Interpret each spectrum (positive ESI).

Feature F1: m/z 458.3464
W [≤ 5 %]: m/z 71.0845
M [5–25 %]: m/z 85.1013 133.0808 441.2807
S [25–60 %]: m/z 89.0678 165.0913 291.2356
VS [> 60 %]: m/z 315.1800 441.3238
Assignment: Ion C25H48NO6+, likely [M+NH4]+ of C25H44O6; structure open. Likely class: Benzene and substituted derivatives. Estimated probability 0.95. Retention 31.9 min.
Chance of each structure for C25H44O6 [M+NH4]+: CCCCCCC(C)(C)c1ccc(OCCOCCOCCOCCOCCO)cc1 0.50; CCCCCCCCCc1ccc(OCCOCCOCCOCCOCCO)cc1 0.06; CCC(C)CCC(CC)c1ccc(OCCOCCOCCOCCOCCO)cc1 0.04; CCCCCC(C)(CC)c1ccc(OCCOCCOCCOCCOCCO)cc1 0.04; something else 0.36
Annotated peaks: 85.1013 C6H13+; 165.0913 C10H13O2+; 315.1800 C16H27O6+; 441.3238 C25H45O6+

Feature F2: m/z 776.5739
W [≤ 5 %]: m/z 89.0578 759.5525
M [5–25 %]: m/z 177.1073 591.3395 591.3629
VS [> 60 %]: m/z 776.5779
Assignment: No confident match or formula. Retention 31.9 min.

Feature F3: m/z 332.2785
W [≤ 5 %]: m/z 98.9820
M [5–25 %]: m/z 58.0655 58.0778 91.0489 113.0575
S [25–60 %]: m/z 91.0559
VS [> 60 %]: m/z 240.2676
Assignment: Unassigned. Retention 32.1 min.

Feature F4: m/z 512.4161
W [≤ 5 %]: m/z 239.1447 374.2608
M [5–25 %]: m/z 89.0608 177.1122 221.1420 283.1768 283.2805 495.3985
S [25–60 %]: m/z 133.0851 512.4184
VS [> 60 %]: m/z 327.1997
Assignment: Ion C26H58NO8+, likely [M+NH4]+ of C26H54O8; structure open. Likely class: Organooxygen compounds. Estimated probability 0.97. Retention 32.2 min.
Chance of each structure for C26H54O8 [M+NH4]+: Dodecylheptaglycol, CCCCCCCCCCCCOCCOCCOCCOCCOCCOCCOCCO 0.18; CCCCCCCCCCC(C)OCCOCCOCCOCCOCCOCCOCCO (in silico) 0.07; CCCCCCCC(CCCC)OCCOCCOCCOCCOCCOCCOCCO 0.06; something else 0.69
Annotated peaks: 89.0608 C4H9O2+; 133.0851 C6H13O3+; 177.1122 C8H17O4+; 283.1768 C12H27O7+; 327.1997 C14H31O8+; 512.4184 C26H58NO8+ precursor

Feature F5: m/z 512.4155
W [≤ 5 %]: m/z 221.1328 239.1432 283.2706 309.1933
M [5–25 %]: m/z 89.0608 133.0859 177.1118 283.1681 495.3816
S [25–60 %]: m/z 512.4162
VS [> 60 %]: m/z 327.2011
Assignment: Ion C26H58NO8+, likely [M+NH4]+ of C26H54O8; structure open. Likely class: Organooxygen compounds. Estimated probability 0.97. Retention 32.3 min.
Chance of each structure for C26H54O8 [M+NH4]+: Dodecylheptaglycol, CCCCCCCCCCCCOCCOCCOCCOCCOCCOCCOCCO 0.18; CCCCCCCCCCC(C)OCCOCCOCCOCCOCCOCCOCCO (in silico) 0.07; CCCCCCCC(CCCC)OCCOCCOCCOCCOCCOCCOCCO 0.06; something else 0.69
Annotated peaks: 89.0608 C4H9O2+; 133.0859 C6H13O3+; 177.1118 C8H17O4+; 327.2011 C14H31O8+; 512.4162 C26H58NO8+ precursor

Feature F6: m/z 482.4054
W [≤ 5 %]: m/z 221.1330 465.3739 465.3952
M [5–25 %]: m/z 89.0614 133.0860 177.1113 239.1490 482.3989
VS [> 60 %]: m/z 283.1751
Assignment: Ion C25H56NO7+, likely [M+NH4]+ of C25H52O7; structure open. Likely class: Organooxygen compounds. Estimated probability 0.94. Retention 33.1 min.
Chance of each structure for C25H52O7 [M+NH4]+: CCCCCCCCCCCCCOCCOCCOCCOCCOCCOCCO 0.22; CCCCCCCCCCCC(C)OCCOCCOCCOCCOCCOCCO (in silico) 0.10; something else 0.68
Annotated peaks: 239.1490 C10H23O6+; 283.1751 C12H27O7+

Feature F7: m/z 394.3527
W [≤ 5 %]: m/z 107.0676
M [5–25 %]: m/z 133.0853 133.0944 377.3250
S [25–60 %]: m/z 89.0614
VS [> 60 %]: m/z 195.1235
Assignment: Ion C21H48NO5+, likely [M+NH4]+ of C21H44O5; structure open. Likely class: Organooxygen compounds. Estimated probability 0.96. Retention 33.1 min.
Chance of each structure for C21H44O5 [M+NH4]+: 2-[2-[2-(2-tridecoxyethoxy)ethoxy]ethoxy]ethanol, CCCCCCCCCCCCCOCCOCCOCCOCCO 0.13; 2-[2-[2-(2-tridecan-7-yloxyethoxy)ethoxy]ethoxy]ethanol, CCCCCCC(CCCCCC)OCCOCCOCCOCCO 0.06; CCCCCCCCCCCC(C)OCCOCCOCCOCCO (in silico) 0.04; something else 0.77
Annotated peaks: 195.1235 C8H19O5+; 377.3250 C21H45O5+

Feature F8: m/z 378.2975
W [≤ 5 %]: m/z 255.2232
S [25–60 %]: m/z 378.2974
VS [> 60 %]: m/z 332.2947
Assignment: Ion C21H41NNaO3+, likely [M+Na]+ of C21H41NO3; structure open. Likely class: Carboxylic acids and derivatives. Another ion of the same compound would help confirm this. Estimated probability 0.91. Retention 33.4 min.
Annotated peaks: 332.2947 C20H39NNaO+; 378.2974 C21H41NNaO3+ precursor

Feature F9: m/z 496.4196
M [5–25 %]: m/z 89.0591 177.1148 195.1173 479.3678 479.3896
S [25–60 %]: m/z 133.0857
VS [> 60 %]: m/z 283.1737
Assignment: Ion C26H58NO7+, likely [M+NH4]+ of C26H54O7; structure open. Likely class: Organooxygen compounds. Estimated probability 0.98. Retention 34.1 min.
Chance of each structure for C26H54O7 [M+NH4]+: 3,6,9,12,15,18-Hexaoxadotriacontan-1-ol, CCCCCCCCCCCCCCOCCOCCOCCOCCOCCOCCO 0.30; CCCCCCCCCCCCC(C)OCCOCCOCCOCCOCCOCCO (in silico) 0.07; something else 0.63
Annotated peaks: 283.1737 C12H27O7+

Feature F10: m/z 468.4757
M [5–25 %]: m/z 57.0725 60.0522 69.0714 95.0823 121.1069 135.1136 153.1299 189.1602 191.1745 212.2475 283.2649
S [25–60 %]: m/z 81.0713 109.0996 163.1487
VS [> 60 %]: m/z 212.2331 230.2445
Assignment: Unassigned. Retention 34.2 min.

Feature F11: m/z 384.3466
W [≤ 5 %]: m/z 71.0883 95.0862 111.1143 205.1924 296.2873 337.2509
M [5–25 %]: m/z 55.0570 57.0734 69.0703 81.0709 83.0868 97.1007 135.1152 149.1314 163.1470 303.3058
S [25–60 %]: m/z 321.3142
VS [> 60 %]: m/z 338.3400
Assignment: Ion C23H46NO3+, likely [M+H]+ of C23H45NO3; structure open. Likely class: Fatty Acyls. Estimated probability 0.95. Retention 34.5 min.
Annotated peaks: 69.0703 C5H9+; 81.0709 C6H9+; 83.0868 C6H11+; 95.0862 C7H11+; 97.1007 C7H13+; 303.3058 C22H39+; 321.3142 C22H41O+; 338.3400 C22H44NO+

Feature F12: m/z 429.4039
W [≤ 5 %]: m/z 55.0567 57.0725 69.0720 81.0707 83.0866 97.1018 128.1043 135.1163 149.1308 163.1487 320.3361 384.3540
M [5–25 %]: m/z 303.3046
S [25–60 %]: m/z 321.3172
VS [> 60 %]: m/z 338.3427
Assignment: Ion formula C25H53N2O3+; adduct and structure open. Estimated probability 0.97. Retention 34.6 min.
Annotated peaks: 303.3046 C22H39+; 321.3172 C22H41O+; 338.3427 C22H44NO+

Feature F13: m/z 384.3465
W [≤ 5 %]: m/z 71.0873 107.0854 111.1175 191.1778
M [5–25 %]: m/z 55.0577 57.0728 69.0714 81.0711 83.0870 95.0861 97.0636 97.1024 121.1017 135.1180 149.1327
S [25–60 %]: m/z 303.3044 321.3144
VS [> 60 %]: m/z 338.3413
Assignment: Ion C23H46NO3+, likely [M+H]+ of C23H45NO3; structure open. Likely class: Fatty Acyls. Estimated probability 0.94. Retention 34.6 min.
Annotated peaks: 81.0711 C6H9+; 95.0861 C7H11+; 97.1024 C7H13+; 107.0854 C8H11+; 111.1175 C8H15+; 121.1017 C9H13+; 135.1180 C10H15+; 149.1327 C11H17+; 303.3044 C22H39+; 321.3144 C22H41O+; 338.3413 C22H44NO+

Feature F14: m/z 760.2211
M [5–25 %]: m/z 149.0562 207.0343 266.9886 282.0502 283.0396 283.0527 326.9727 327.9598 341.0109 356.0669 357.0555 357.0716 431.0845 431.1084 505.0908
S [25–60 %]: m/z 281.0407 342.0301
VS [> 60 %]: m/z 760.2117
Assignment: Unassigned. Retention 34.8 min.

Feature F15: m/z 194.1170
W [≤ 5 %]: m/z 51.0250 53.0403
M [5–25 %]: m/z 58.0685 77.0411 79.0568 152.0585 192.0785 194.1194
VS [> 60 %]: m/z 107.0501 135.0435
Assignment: Ion formula C11H16NO2+; adduct and structure open. Estimated probability 1.00. Retention 34.8 min.
Annotated peaks: 107.0501 C7H7O+; 135.0435 C8H7O2+; 194.1194 C11H16NO2+ precursor

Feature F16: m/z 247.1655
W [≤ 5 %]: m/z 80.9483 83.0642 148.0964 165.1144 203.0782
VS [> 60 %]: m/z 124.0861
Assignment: Ion formula C12H19N6+; adduct and structure open. Estimated probability 0.92. Retention 34.8 min.
Annotated peaks: 124.0861 C6H10N3+; 165.1144 C8H13N4+

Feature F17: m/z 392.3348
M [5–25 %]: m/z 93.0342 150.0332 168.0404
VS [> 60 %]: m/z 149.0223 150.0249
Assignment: Unassigned. Retention 35.2 min.

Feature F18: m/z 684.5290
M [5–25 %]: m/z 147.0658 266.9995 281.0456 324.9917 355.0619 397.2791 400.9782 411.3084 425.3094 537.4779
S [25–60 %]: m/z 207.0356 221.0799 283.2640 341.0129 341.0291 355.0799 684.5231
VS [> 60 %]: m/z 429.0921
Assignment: Not annotated. Retention 35.4 min.

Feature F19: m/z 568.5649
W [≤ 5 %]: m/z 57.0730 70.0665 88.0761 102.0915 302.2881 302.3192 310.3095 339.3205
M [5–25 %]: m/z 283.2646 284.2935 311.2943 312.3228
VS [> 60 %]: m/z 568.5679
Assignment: Ion formula C36H74NO3+; adduct and structure open. Estimated probability 0.99. Retention 35.8 min.
Annotated peaks: 283.2646 C18H35O2+; 284.2935 C18H38NO+; 310.3095 C20H40NO+; 311.2943 C20H39O2+; 568.5679 C36H74NO3+ precursor

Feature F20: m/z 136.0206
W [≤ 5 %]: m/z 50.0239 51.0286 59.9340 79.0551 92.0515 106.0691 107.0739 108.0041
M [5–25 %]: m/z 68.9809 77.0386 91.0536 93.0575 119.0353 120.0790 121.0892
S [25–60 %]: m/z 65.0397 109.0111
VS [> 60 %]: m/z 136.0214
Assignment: Ion formula C7H6NS+; adduct and structure open. Estimated probability 1.00. Retention 36.1 min.
Annotated peaks: 65.0397 C5H5+; 77.0386 C6H5+; 108.0041 C6H4S+•; 109.0111 C6H5S+; 136.0214 C7H6NS+ precursor

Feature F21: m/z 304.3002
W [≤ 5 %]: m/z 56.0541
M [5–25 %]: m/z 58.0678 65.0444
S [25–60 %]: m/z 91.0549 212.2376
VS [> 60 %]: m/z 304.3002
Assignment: Ion formula C21H38N+; adduct and structure open. Likely class: Benzene and substituted derivatives. Estimated probability 1.00. Retention 36.1 min.
Annotated peaks: 91.0549 C7H7+; 212.2376 C14H30N+; 304.3002 C21H38N+ precursor

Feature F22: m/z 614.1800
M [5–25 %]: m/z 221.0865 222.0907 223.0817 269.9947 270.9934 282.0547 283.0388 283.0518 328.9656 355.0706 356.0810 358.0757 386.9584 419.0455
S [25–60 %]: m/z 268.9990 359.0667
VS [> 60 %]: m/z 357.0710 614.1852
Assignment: No annotation. Retention 36.2 min.

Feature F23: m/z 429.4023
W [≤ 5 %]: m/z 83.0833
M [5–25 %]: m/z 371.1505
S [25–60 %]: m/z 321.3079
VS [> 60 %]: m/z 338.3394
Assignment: Not annotated. Retention 36.2 min.

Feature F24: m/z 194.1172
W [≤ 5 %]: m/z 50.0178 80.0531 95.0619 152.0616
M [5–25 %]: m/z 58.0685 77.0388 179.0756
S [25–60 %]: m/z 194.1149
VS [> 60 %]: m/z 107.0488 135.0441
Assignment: Ion formula C11H16NO2+; adduct and structure open. Estimated probability 1.00. Retention 36.6 min.
Annotated peaks: 77.0388 C6H5+; 107.0488 C7H7O+; 135.0441 C8H7O2+

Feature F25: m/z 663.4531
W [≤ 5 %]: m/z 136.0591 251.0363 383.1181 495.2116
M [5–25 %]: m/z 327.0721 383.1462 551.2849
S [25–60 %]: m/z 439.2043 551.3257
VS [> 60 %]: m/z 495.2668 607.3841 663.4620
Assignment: [M+H]+, C42H63O4P, CC(C)(C)c1ccc(OP(=O)(Oc2ccc(C(C)(C)C)cc2C(C)(C)C)Oc2ccc(C(C)(C)C)cc2C(C)(C)C)c(C(C)(C)C)c1, Tris(2,4-di-tert-butylphenyl)phosphate [level 2] Regioisomers cannot be ruled out by MS2. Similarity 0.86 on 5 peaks. Retention 36.9 min.
Annotated peaks: 439.2043 C26H32O4P+; 495.2668 C30H40O4P+; 551.3257 C34H48O4P+; 663.4620 C42H64O4P+ precursor

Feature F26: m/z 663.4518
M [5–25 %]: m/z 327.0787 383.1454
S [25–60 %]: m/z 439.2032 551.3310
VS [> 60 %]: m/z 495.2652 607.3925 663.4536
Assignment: Level 2: Tris(2,4-di-tert-butylphenyl)phosphate | C42H63O4P | [M+H]+ | CC(C)(C)c1ccc(OP(=O)(Oc2ccc(C(C)(C)C)cc2C(C)(C)C)Oc2ccc(C(C)(C)C)cc2C(C)(C)C)c(C(C)(C)C)c1. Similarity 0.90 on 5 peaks. Retention 37.0 min.
Annotated peaks: 439.2032 C26H32O4P+; 495.2652 C30H40O4P+; 551.3310 C34H48O4P+; 607.3925 C38H56O4P+; 663.4536 C42H64O4P+ precursor

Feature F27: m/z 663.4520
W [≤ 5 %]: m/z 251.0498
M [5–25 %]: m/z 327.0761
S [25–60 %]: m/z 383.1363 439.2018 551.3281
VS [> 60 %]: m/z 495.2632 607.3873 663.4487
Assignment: C42H63O4P, seen as [M+H]+. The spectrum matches Tris(2,4-di-tert-butylphenyl)phosphate, CC(C)(C)c1cc(C(C)(C)C)ccc1OP(=O)(Oc1ccc(C(C)(C)C)cc1C(C)(C)C)Oc1ccc(C(C)(C)C)cc1C(C)(C)C (MSI level 2). Stereochemistry is not determined. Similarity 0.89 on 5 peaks. Retention 37.0 min.
Annotated peaks: 439.2018 C26H32O4P+; 495.2632 C30H40O4P+; 551.3281 C34H48O4P+; 663.4487 C42H64O4P+ precursor

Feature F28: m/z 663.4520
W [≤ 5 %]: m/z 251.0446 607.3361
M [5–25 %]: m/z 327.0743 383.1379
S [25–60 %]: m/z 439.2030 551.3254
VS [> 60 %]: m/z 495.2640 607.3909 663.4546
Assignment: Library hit: Tris(2,4-di-tert-butylphenyl)phosphate; C42H63O4P; [M+H]+; CC(C)(C)c1ccc(OP(=O)(Oc2ccc(C(C)(C)C)cc2C(C)(C)C)Oc2ccc(C(C)(C)C)cc2C(C)(C)C)c(C(C)(C)C)c1. Class: Organic acids and derivatives / Organic phosphoric acids and derivatives. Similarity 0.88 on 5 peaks. Retention 37.1 min.
Annotated peaks: 439.2030 C26H32O4P+; 495.2640 C30H40O4P+; 551.3254 C34H48O4P+; 607.3909 C38H56O4P+; 663.4546 C42H64O4P+ precursor

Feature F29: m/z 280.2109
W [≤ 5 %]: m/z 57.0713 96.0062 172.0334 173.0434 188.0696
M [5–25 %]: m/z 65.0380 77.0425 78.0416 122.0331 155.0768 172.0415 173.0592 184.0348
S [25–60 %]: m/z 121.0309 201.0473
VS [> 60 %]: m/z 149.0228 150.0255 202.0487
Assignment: No confident match or formula. Retention 37.3 min.

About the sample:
Source given for the study: vinegar
MS platform: Agilent 5977B,  TripleTOF5600
Material: commercial vinegar
Dataset: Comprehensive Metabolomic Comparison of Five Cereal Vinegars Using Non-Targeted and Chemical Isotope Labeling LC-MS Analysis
Tags: GC-MS, LC-MS
MassIVE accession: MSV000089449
